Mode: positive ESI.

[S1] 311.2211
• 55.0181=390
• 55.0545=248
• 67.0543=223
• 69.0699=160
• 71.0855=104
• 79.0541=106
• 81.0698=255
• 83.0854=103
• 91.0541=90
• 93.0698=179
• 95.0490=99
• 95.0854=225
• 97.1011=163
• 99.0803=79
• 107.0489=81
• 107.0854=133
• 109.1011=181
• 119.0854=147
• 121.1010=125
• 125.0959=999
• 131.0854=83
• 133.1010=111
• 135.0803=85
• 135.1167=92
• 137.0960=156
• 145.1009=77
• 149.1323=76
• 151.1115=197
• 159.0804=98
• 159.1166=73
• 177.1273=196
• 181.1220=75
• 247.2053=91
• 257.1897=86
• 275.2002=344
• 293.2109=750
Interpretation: The ion is C18H31O4+. tR 6.4 min.
Annotated peaks: 293.2109: C18H29O3+ (H2O lost) | 275.2002: C18H27O2+ (2 H2O lost) | 257.1897: C18H25O+ (3 H2O lost) | 247.2053: C17H27O+ (CH2O2 + H2O lost) | 181.1220: C11H17O2+ | 177.1273: C12H17O+ | 159.1166: C12H15+ | 159.0804: C11H11O+ | 151.1115: C10H15O+ | 149.1323: C11H17+ | 145.1009: C11H13+ | 137.0960: C9H13O+ | 135.1167: C10H15+ | 135.0803: C9H11O+ | 133.1010: C10H13+ | 131.0854: C10H11+ | 125.0959: C8H13O+ | 121.1010: C9H13+ | 119.0854: C9H11+ | 109.1011: C8H13+ | 107.0854: C8H11+ | 107.0489: C7H7O+ | 99.0803: C6H11O+ | 97.1011: C7H13+ | 95.0854: C7H11+ | 95.0490: C6H7O+ | 93.0698: C7H9+ | 91.0541: C7H7+ | 83.0854: C6H11+ | 81.0698: C6H9+ | 79.0541: C6H7+ | 71.0855: C5H11+ | 69.0699: C5H9+ | 67.0543: C5H7+ | 55.0545: C4H7+ | 55.0181: C3H3O+

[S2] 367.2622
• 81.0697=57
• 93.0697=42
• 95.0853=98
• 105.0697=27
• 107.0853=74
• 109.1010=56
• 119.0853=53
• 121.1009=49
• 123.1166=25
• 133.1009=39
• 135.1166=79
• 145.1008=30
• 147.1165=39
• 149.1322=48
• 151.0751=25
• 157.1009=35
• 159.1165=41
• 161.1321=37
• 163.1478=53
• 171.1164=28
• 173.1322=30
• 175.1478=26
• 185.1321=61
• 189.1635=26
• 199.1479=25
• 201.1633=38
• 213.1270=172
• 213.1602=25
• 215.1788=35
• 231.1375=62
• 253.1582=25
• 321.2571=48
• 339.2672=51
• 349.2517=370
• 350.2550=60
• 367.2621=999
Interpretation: The ion is C25H35O2+. Class: Prenol lipids. tR 6.4 min.
Annotated peaks: 367.2621: C25H35O2+ precursor | 349.2517: C25H33O+ (H2O lost) | 339.2672: C24H35O+ (CO lost) | 321.2571: C24H33+ (CH2O2 lost) | 253.1582: C18H21O+ | 231.1375: C15H19O2+ | 215.1788: C16H23+ | 213.1270: C15H17O+ | 201.1633: C15H21+ | 199.1479: C15H19+ | 189.1635: C14H21+ | 185.1321: C14H17+ | 175.1478: C13H19+ | 173.1322: C13H17+ | 171.1164: C13H15+ | 163.1478: C12H19+ | 161.1321: C12H17+ | 159.1165: C12H15+ | 157.1009: C12H13+ | 151.0751: C9H11O2+ | 149.1322: C11H17+ | 147.1165: C11H15+ | 145.1008: C11H13+ | 135.1166: C10H15+ | 133.1009: C10H13+ | 123.1166: C9H15+ | 121.1009: C9H13+ | 119.0853: C9H11+ | 109.1010: C8H13+ | 107.0853: C8H11+ | 105.0697: C8H9+ | 95.0853: C7H11+ | 93.0697: C7H9+ | 81.0697: C6H9+

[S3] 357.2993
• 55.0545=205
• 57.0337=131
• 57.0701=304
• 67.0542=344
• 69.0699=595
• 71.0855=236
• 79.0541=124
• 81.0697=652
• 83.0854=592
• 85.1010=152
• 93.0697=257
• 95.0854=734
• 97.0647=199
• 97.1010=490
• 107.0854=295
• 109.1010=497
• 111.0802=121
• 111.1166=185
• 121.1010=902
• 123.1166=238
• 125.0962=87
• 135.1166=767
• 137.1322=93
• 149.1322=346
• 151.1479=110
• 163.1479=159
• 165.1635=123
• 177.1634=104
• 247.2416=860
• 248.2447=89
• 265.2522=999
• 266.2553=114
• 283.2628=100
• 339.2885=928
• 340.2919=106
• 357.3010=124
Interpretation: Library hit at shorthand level: MG 18:1 | C21H40O4 | [M+H]+. Compound class: monoacylglycerol. tR 6.4 min.
Annotated peaks: 357.3010: C21H41O4+ precursor | 339.2885: C21H39O3+ (H2O lost) | 283.2628: C18H35O2+ (C3H6O2 lost) | 265.2522: C18H33O+ (C3H8O3 lost) | 247.2416: C18H31+ | 177.1634: C13H21+ | 165.1635: C12H21+ | 163.1479: C12H19+ | 151.1479: C11H19+ | 149.1322: C11H17+ | 137.1322: C10H17+ | 135.1166: C10H15+ | 125.0962: C8H13O+ | 123.1166: C9H15+ | 121.1010: C9H13+ | 111.1166: C8H15+ | 111.0802: C7H11O+ | 109.1010: C8H13+ | 107.0854: C8H11+ | 97.1010: C7H13+ | 97.0647: C6H9O+ | 95.0854: C7H11+ | 93.0697: C7H9+ | 85.1010: C6H13+ | 83.0854: C6H11+ | 81.0697: C6H9+ | 79.0541: C6H7+ | 71.0855: C5H11+ | 69.0699: C5H9+ | 67.0542: C5H7+ | 57.0701: C4H9+ | 57.0337: C3H5O+ | 55.0545: C4H7+

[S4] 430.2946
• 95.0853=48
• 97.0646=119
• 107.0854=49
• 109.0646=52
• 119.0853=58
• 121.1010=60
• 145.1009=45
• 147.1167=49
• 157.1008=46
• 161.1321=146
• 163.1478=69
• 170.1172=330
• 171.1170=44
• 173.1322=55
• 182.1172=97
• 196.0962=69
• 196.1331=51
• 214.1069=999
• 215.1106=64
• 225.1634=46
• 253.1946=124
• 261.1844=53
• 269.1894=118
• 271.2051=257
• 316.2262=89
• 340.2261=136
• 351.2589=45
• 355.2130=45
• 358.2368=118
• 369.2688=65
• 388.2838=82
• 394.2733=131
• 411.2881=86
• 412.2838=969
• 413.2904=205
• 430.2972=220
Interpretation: [M+H]+ of C26H39NO4; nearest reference CCC(C)c1c(O)c(C(=O)C2C3C(C)CC(C)CC3C=CC2C2(C)OC2C)c(O)n1C, or a close isomer. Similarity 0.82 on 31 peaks. tR 6.4 min.
Annotated peaks: 430.2972: C26H40NO4+ precursor | 412.2838: C26H38NO3+ (H2O lost) | 394.2733: C26H36NO2+ (2 H2O lost) | 388.2838: C24H38NO3+ (C2H2O lost) | 358.2368: C22H32NO3+ (C4H8O lost) | 340.2261: C22H30NO2+ (C4H10O2 lost) | 316.2262: C20H30NO2+ | 261.1844: C17H25O2+ | 225.1634: C17H21+ | 214.1069: C10H16NO4+ | 196.1331: C11H18NO2+ | 196.0962: C10H14NO3+ | 182.1172: C10H16NO2+ | 171.1170: C13H15+ | 170.1172: C9H16NO2+ | 163.1478: C12H19+ | 161.1321: C12H17+ | 147.1167: C11H15+ | 145.1009: C11H13+ | 121.1010: C9H13+ | 119.0853: C9H11+ | 107.0854: C8H11+ | 97.0646: C6H9O+ | 95.0853: C7H11+

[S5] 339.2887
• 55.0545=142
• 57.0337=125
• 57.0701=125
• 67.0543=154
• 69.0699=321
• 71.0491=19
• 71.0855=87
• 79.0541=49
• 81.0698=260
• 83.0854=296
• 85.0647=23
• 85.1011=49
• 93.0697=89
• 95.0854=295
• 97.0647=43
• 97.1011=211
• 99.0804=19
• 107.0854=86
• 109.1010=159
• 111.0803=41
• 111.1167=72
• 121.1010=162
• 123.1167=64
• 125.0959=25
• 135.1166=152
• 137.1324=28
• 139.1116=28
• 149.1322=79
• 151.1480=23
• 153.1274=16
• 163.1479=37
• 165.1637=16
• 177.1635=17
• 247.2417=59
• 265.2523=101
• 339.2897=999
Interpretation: The ion is C21H39O3+. Class: Glycerolipids. tR 6.4 min.
Annotated peaks: 339.2897: C21H39O3+ precursor | 265.2523: C18H33O+ (C3H6O2 lost) | 247.2417: C18H31+ (C3H8O3 lost) | 177.1635: C13H21+ | 165.1637: C12H21+ | 163.1479: C12H19+ | 153.1274: C10H17O+ | 151.1480: C11H19+ | 149.1322: C11H17+ | 139.1116: C9H15O+ | 137.1324: C10H17+ | 135.1166: C10H15+ | 125.0959: C8H13O+ | 123.1167: C9H15+ | 121.1010: C9H13+ | 111.1167: C8H15+ | 111.0803: C7H11O+ | 109.1010: C8H13+ | 107.0854: C8H11+ | 99.0804: C6H11O+ | 97.1011: C7H13+ | 97.0647: C6H9O+ | 95.0854: C7H11+ | 93.0697: C7H9+ | 85.1011: C6H13+ | 85.0647: C5H9O+ | 83.0854: C6H11+ | 81.0698: C6H9+ | 79.0541: C6H7+ | 71.0855: C5H11+ | 71.0491: C4H7O+ | 69.0699: C5H9+ | 67.0543: C5H7+ | 57.0701: C4H9+ | 57.0337: C3H5O+ | 55.0545: C4H7+

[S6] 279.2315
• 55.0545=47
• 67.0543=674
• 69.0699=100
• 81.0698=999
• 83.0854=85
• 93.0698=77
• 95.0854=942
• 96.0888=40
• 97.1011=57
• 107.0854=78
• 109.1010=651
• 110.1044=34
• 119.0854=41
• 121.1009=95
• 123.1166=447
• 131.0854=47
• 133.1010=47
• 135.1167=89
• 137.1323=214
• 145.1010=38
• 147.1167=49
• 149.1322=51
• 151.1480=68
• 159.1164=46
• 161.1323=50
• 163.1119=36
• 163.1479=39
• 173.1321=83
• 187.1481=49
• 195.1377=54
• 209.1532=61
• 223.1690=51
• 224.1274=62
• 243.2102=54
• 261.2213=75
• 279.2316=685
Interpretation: The ion is C18H31O2+. tR 6.4 min.
Annotated peaks: 279.2316: C18H31O2+ precursor | 261.2213: C18H29O+ (H2O lost) | 243.2102: C18H27+ (2 H2O lost) | 223.1690: C14H23O2+ (C4H8 lost) | 209.1532: C13H21O2+ (C5H10 lost) | 195.1377: C12H19O2+ (C6H12 lost) | 161.1323: C12H17+ | 151.1480: C11H19+ | 149.1322: C11H17+ | 147.1167: C11H15+ | 137.1323: C10H17+ | 135.1167: C10H15+ | 133.1010: C10H13+ | 131.0854: C10H11+ | 123.1166: C9H15+ | 121.1009: C9H13+ | 119.0854: C9H11+ | 109.1010: C8H13+ | 107.0854: C8H11+ | 97.1011: C7H13+ | 95.0854: C7H11+ | 93.0698: C7H9+ | 83.0854: C6H11+ | 81.0698: C6H9+ | 69.0699: C5H9+ | 67.0543: C5H7+ | 55.0545: C4H7+

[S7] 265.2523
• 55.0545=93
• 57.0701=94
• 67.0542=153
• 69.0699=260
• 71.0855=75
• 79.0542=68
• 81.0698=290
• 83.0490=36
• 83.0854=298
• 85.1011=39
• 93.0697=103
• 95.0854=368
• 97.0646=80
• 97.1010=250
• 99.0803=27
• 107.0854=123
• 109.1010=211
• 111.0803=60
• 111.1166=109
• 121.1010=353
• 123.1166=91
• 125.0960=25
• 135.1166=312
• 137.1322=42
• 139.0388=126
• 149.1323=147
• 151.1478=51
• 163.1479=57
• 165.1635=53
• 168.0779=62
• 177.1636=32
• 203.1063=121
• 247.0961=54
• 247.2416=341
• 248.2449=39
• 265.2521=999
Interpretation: The ion is C18H33O+. Class: Fatty Acyls. tR 6.4 min.
Annotated peaks: 265.2521: C18H33O+ precursor | 247.2416: C18H31+ (H2O lost) | 177.1636: C13H21+ (C5H12O lost) | 165.1635: C12H21+ | 163.1479: C12H19+ | 151.1478: C11H19+ | 149.1323: C11H17+ | 137.1322: C10H17+ | 135.1166: C10H15+ | 125.0960: C8H13O+ | 123.1166: C9H15+ | 121.1010: C9H13+ | 111.1166: C8H15+ | 111.0803: C7H11O+ | 109.1010: C8H13+ | 107.0854: C8H11+ | 99.0803: C6H11O+ | 97.1010: C7H13+ | 97.0646: C6H9O+ | 95.0854: C7H11+ | 93.0697: C7H9+ | 85.1011: C6H13+ | 83.0854: C6H11+ | 83.0490: C5H7O+ | 81.0698: C6H9+ | 79.0542: C6H7+ | 71.0855: C5H11+ | 69.0699: C5H9+ | 67.0542: C5H7+ | 57.0701: C4H9+ | 55.0545: C4H7+

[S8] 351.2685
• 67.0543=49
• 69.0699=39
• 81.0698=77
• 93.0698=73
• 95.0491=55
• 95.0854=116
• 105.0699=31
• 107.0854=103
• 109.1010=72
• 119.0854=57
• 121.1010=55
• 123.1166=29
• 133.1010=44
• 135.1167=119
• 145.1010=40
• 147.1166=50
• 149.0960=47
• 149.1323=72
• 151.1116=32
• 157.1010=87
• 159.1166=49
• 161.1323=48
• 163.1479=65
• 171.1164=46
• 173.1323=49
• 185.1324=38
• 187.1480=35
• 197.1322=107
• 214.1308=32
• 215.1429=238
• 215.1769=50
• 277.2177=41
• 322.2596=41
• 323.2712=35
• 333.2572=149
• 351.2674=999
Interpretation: Best ion formula, uncertain: C25H35O+. tR 6.4 min.
Annotated peaks: 351.2674: C25H35O+ precursor | 333.2572: C25H33+ (H2O lost) | 215.1429: C15H19O+ | 197.1322: C15H17+ | 187.1480: C14H19+ | 185.1324: C14H17+ | 173.1323: C13H17+ | 171.1164: C13H15+ | 163.1479: C12H19+ | 161.1323: C12H17+ | 159.1166: C12H15+ | 157.1010: C12H13+ | 151.1116: C10H15O+ | 149.1323: C11H17+ | 149.0960: C10H13O+ | 147.1166: C11H15+ | 145.1010: C11H13+ | 135.1167: C10H15+ | 133.1010: C10H13+ | 123.1166: C9H15+ | 121.1010: C9H13+ | 119.0854: C9H11+ | 109.1010: C8H13+ | 107.0854: C8H11+ | 105.0699: C8H9+ | 95.0854: C7H11+ | 95.0491: C6H7O+ | 93.0698: C7H9+ | 81.0698: C6H9+ | 69.0699: C5H9+ | 67.0543: C5H7+

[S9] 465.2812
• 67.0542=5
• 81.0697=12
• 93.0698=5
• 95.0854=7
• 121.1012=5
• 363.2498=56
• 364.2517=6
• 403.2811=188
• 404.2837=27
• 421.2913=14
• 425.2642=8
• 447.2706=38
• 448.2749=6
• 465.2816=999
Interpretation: Ion C24H42NaO7+, likely [M+Na]+ of C24H42O7; structure open. tR 6.4 min.
Annotated peaks: 465.2816: C24H42NaO7+ precursor | 447.2706: C24H40NaO6+ (H2O lost) | 421.2913: C23H42NaO5+ (CO2 lost) | 403.2811: C23H40NaO4+ (CH2O3 lost) | 363.2498: C20H36NaO4+ | 81.0697: C6H9+

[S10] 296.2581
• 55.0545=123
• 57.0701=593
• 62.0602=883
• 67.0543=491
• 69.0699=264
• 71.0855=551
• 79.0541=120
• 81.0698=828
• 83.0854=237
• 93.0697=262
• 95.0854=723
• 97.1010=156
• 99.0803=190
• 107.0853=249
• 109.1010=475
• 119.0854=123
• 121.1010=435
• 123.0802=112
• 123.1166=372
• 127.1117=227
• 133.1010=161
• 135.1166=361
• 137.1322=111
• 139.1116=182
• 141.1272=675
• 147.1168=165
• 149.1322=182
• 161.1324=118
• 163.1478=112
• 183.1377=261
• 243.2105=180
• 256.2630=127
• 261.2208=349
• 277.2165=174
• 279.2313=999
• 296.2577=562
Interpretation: Fragments are those of a N-acylethanolamine. Mass fits NAE 16:2, C18H33NO2, as [M+H]+. Double-bond position and branching are not determined. tR 6.5 min.
Annotated peaks: 296.2577: C18H34NO2+ precursor | 279.2313: C18H31O2+ (NH3 lost) | 261.2208: C18H29O+ (H2O + NH3 lost) | 243.2105: C18H27+ (2 H2O + NH3 lost) | 183.1377: C11H19O2+ | 163.1478: C12H19+ | 161.1324: C12H17+ | 149.1322: C11H17+ | 147.1168: C11H15+ | 141.1272: C9H17O+ | 139.1116: C9H15O+ | 137.1322: C10H17+ | 135.1166: C10H15+ | 133.1010: C10H13+ | 127.1117: C8H15O+ | 123.1166: C9H15+ | 123.0802: C8H11O+ | 121.1010: C9H13+ | 119.0854: C9H11+ | 109.1010: C8H13+ | 107.0853: C8H11+ | 99.0803: C6H11O+ | 97.1010: C7H13+ | 95.0854: C7H11+ | 93.0697: C7H9+ | 83.0854: C6H11+ | 81.0698: C6H9+ | 79.0541: C6H7+ | 71.0855: C5H11+ | 69.0699: C5H9+ | 67.0543: C5H7+ | 62.0602: C2H8NO+ | 57.0701: C4H9+ | 55.0545: C4H7+

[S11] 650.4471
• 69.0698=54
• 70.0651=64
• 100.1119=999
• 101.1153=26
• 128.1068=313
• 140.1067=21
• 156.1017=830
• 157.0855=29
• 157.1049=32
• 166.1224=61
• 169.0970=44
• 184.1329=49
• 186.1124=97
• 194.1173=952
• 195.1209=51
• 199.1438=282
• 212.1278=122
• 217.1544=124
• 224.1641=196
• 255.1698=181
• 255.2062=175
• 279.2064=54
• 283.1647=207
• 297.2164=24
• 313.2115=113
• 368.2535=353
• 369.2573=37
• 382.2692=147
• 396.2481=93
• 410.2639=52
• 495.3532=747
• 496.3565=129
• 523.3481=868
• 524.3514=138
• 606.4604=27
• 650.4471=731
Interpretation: Ion C34H60N5O7+, likely [M+H]+ of C34H59N5O7; structure open. Class: Peptidomimetics. tR 6.5 min.
Annotated peaks: 650.4471: C34H60N5O7+ precursor | 523.3481: C27H47N4O6+ | 495.3532: C26H47N4O5+ | 410.2639: C21H36N3O5+ | 396.2481: C20H34N3O5+ | 382.2692: C20H36N3O4+ | 368.2535: C19H34N3O4+ | 313.2115: C16H29N2O4+ | 283.1647: C14H23N2O4+ | 279.2064: C16H27N2O2+ | 255.2062: C14H27N2O2+ | 255.1698: C13H23N2O3+ | 224.1641: C13H22NO2+ | 217.1544: C10H21N2O3+ | 212.1278: C11H18NO3+ | 199.1438: C10H19N2O2+ | 194.1173: C11H16NO2+ | 186.1124: C9H16NO3+ | 184.1329: C10H18NO2+ | 169.0970: C8H13N2O2+ | 166.1224: C10H16NO+ | 156.1017: C8H14NO2+ | 128.1068: C7H14NO+ | 100.1119: C6H14N+ | 70.0651: C4H8N+ | 69.0698: C5H9+

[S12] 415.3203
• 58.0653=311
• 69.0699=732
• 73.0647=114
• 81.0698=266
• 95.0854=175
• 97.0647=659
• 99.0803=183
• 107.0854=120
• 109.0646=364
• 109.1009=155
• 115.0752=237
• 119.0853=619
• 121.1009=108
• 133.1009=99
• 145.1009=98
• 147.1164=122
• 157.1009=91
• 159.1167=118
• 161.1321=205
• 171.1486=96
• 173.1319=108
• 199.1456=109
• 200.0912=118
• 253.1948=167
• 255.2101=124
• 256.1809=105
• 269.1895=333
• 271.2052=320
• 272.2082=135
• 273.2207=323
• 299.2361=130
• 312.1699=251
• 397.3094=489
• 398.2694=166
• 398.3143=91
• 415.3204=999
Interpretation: The ion is C27H43O3+. Class: Steroids and steroid derivatives. tR 6.5 min.
Annotated peaks: 415.3204: C27H43O3+ precursor | 397.3094: C27H41O2+ (H2O lost) | 299.2361: C21H31O+ | 273.2207: C19H29O+ | 271.2052: C19H27O+ | 269.1895: C19H25O+ | 256.1809: C18H24O+• | 255.2101: C19H27+ | 253.1948: C19H25+ | 173.1319: C13H17+ | 161.1321: C12H17+ | 159.1167: C12H15+ | 157.1009: C12H13+ | 147.1164: C11H15+ | 145.1009: C11H13+ | 133.1009: C10H13+ | 121.1009: C9H13+ | 119.0853: C9H11+ | 115.0752: C6H11O2+ | 109.1009: C8H13+ | 109.0646: C7H9O+ | 107.0854: C8H11+ | 99.0803: C6H11O+ | 97.0647: C6H9O+ | 95.0854: C7H11+ | 81.0698: C6H9+ | 73.0647: C4H9O+ | 69.0699: C5H9+

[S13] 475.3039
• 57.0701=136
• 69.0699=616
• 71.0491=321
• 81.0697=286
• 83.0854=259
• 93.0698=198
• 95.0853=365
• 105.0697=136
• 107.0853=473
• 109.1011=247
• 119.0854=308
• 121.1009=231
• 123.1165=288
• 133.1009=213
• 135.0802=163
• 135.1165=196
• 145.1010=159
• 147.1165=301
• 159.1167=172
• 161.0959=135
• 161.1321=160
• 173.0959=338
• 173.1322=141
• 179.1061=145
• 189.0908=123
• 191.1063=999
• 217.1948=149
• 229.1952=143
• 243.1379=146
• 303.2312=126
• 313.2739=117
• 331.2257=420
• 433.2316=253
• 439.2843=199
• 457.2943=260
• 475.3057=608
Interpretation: The ion is C28H43O6+. tR 6.5 min.
Annotated peaks: 475.3057: C28H43O6+ precursor | 457.2943: C28H41O5+ (H2O lost) | 439.2843: C28H39O4+ (2 H2O lost) | 331.2257: C21H31O3+ | 313.2739: C19H37O3+ | 303.2312: C20H31O2+ | 243.1379: C16H19O2+ | 229.1952: C17H25+ | 217.1948: C16H25+ | 191.1063: C12H15O2+ | 189.0908: C12H13O2+ | 179.1061: C11H15O2+ | 173.1322: C13H17+ | 173.0959: C12H13O+ | 161.1321: C12H17+ | 161.0959: C11H13O+ | 159.1167: C12H15+ | 147.1165: C11H15+ | 145.1010: C11H13+ | 135.1165: C10H15+ | 135.0802: C9H11O+ | 133.1009: C10H13+ | 123.1165: C9H15+ | 121.1009: C9H13+ | 119.0854: C9H11+ | 109.1011: C8H13+ | 107.0853: C8H11+ | 105.0697: C8H9+ | 95.0853: C7H11+ | 93.0698: C7H9+ | 83.0854: C6H11+ | 81.0697: C6H9+ | 71.0491: C4H7O+ | 69.0699: C5H9+ | 57.0701: C4H9+

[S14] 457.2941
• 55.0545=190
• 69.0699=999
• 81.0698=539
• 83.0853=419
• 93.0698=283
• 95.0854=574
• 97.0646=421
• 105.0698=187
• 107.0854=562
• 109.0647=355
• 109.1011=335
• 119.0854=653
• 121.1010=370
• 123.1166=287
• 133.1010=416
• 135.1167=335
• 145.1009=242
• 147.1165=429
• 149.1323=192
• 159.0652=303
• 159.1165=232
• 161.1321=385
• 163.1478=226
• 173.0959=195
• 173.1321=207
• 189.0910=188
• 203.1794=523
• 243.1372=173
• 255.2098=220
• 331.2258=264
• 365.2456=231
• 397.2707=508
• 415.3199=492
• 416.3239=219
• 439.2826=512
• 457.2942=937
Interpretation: The ion is C28H41O5+. Class: Prenol lipids. tR 6.5 min.
Annotated peaks: 457.2942: C28H41O5+ precursor | 439.2826: C28H39O4+ (H2O lost) | 331.2258: C21H31O3+ | 255.2098: C19H27+ | 243.1372: C16H19O2+ | 203.1794: C15H23+ | 189.0910: C12H13O2+ | 173.1321: C13H17+ | 173.0959: C12H13O+ | 163.1478: C12H19+ | 161.1321: C12H17+ | 159.1165: C12H15+ | 159.0652: C7H11O4+ | 149.1323: C11H17+ | 147.1165: C11H15+ | 145.1009: C11H13+ | 135.1167: C10H15+ | 133.1010: C10H13+ | 123.1166: C9H15+ | 121.1010: C9H13+ | 119.0854: C9H11+ | 109.1011: C8H13+ | 109.0647: C7H9O+ | 107.0854: C8H11+ | 105.0698: C8H9+ | 97.0646: C6H9O+ | 95.0854: C7H11+ | 93.0698: C7H9+ | 83.0853: C6H11+ | 81.0698: C6H9+ | 69.0699: C5H9+ | 55.0545: C4H7+

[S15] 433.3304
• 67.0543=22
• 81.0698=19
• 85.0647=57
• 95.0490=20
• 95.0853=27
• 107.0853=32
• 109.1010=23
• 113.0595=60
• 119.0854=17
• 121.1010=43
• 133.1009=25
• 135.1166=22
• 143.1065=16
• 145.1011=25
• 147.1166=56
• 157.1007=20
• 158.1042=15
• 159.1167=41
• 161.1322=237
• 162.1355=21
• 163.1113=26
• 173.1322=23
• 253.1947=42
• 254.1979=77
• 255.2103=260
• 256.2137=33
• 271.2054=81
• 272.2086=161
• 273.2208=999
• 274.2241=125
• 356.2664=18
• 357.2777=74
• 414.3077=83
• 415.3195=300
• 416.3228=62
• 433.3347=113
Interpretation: Ion C27H45O4+, likely [M+H]+ of C27H44O4; structure open. tR 6.5 min.
Annotated peaks: 433.3347: C27H45O4+ precursor | 415.3195: C27H43O3+ (H2O lost) | 357.2777: C24H37O2+ (C3H8O2 lost) | 273.2208: C19H29O+ | 271.2054: C19H27O+ | 255.2103: C19H27+ | 161.1322: C12H17+ | 159.1167: C12H15+ | 147.1166: C11H15+ | 121.1010: C9H13+ | 113.0595: C6H9O2+ | 85.0647: C5H9O+

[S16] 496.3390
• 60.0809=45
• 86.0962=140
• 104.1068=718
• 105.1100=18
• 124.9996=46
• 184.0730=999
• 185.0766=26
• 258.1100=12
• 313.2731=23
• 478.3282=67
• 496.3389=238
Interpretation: [M+H]+ of LPC 16:0, C24H50NO7P (rule-based lipid annotation). The spectrum gives chain length, not branching or attachment site. tR 6.5 min.
Annotated peaks: 496.3389: C24H51NO7P+ precursor | 478.3282: C24H49NO6P+ (H2O lost) | 184.0730: C5H15NO4P+ | 124.9996: C2H6O4P+ | 104.1068: C5H14NO+ | 86.0962: C5H12N+ | 60.0809: C3H10N+

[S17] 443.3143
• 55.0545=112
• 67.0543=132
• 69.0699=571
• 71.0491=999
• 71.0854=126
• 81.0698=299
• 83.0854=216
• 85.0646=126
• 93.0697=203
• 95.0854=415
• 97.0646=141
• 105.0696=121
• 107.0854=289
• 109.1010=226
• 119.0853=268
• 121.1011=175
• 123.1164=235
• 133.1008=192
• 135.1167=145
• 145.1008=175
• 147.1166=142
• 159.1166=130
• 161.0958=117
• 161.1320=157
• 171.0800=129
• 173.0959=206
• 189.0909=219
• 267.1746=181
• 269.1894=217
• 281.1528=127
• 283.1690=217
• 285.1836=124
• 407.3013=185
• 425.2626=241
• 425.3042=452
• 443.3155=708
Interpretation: Ion C28H43O4+, likely [M+H]+ of C28H42O4; structure open. tR 6.5 min.
Annotated peaks: 443.3155: C28H43O4+ precursor | 425.3042: C28H41O3+ (H2O lost) | 285.1836: C19H25O2+ | 283.1690: C19H23O2+ | 269.1894: C19H25O+ | 267.1746: C19H23O+ | 189.0909: C12H13O2+ | 173.0959: C12H13O+ | 171.0800: C12H11O+ | 161.1320: C12H17+ | 161.0958: C11H13O+ | 159.1166: C12H15+ | 147.1166: C11H15+ | 145.1008: C11H13+ | 135.1167: C10H15+ | 133.1008: C10H13+ | 123.1164: C9H15+ | 121.1011: C9H13+ | 119.0853: C9H11+ | 109.1010: C8H13+ | 107.0854: C8H11+ | 105.0696: C8H9+ | 97.0646: C6H9O+ | 95.0854: C7H11+ | 93.0697: C7H9+ | 85.0646: C5H9O+ | 83.0854: C6H11+ | 81.0698: C6H9+ | 71.0854: C5H11+ | 71.0491: C4H7O+ | 69.0699: C5H9+ | 67.0543: C5H7+ | 55.0545: C4H7+

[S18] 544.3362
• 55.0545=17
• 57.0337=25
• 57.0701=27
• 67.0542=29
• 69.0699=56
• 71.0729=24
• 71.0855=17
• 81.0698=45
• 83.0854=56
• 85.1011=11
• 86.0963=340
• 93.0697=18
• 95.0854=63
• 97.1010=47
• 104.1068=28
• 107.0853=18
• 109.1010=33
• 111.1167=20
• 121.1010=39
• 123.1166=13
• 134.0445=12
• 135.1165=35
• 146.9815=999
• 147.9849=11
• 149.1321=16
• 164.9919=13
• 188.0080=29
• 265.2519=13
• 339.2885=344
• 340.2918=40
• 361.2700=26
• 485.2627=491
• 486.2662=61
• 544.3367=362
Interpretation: [M+Na]+ of LPC 18:1, C26H52NO7P. tR 6.5 min.
Annotated peaks: 544.3367: C26H52NNaO7P+ precursor | 485.2627: C23H43NaO7P+ (C3H9N lost) | 339.2885: C21H39O3+ | 146.9815: C2H5NaO4P+ | 97.1010: C7H13+ | 95.0854: C7H11+ | 86.0963: C5H12N+ | 83.0854: C6H11+ | 81.0698: C6H9+ | 69.0699: C5H9+

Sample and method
Organism or sample type: Alternaria
Instrument: Q Exactive
Sample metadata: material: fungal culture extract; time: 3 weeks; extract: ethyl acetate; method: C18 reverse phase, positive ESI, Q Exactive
Study: Chemical and Genetic Fungal Diversity
